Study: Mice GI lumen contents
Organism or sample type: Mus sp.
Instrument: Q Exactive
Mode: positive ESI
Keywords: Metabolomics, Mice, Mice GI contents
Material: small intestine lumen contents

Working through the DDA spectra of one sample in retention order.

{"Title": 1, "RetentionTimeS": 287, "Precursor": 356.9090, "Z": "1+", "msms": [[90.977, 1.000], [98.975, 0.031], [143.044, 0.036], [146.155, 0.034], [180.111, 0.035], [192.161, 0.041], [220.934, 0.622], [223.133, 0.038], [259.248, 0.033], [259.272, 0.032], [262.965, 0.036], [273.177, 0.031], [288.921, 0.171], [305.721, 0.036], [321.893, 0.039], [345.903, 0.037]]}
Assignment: Unassigned.

{"Title": 2, "RetentionTimeS": 289, "Precursor": 468.3073, "Z": "1+", "msms": [[52.925, 0.068], [60.081, 0.074, "C3H10N+"], [86.096, 0.257, "C5H12N+"], [89.059, 0.083, "C4H9O2+"], [104.107, 0.875, "C5H14NO+"], [118.867, 0.069], [121.094, 0.075], [125.000, 0.161, "C2H6O4P+"], [128.954, 0.130], [136.863, 0.068], [178.227, 0.068], [184.073, 1.000, "C5H15NO4P+"], [288.354, 0.074], [309.799, 0.072], [400.826, 0.090], [409.703, 0.077], [427.863, 0.089], [468.306, 0.099, "precursor"]]}
Assignment: Level 3: LPC 14:0 | C22H46NO7P | [M+H]+. Branching and the place of the chain on the backbone are not determined.

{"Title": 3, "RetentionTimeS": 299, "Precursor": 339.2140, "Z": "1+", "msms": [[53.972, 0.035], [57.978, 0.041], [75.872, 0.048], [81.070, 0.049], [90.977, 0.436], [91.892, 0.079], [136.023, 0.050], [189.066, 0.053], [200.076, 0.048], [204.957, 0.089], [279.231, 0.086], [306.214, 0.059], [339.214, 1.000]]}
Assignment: No confident match or formula.

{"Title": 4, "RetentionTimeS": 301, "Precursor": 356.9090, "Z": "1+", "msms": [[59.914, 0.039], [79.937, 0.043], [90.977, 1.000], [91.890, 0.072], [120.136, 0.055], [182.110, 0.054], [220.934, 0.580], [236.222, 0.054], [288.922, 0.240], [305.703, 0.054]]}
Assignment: No confident match or formula.

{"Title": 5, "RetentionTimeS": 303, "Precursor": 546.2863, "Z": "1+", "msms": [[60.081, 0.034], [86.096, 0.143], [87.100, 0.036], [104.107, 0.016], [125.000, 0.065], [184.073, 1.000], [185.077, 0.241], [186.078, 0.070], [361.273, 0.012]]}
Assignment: No annotation.
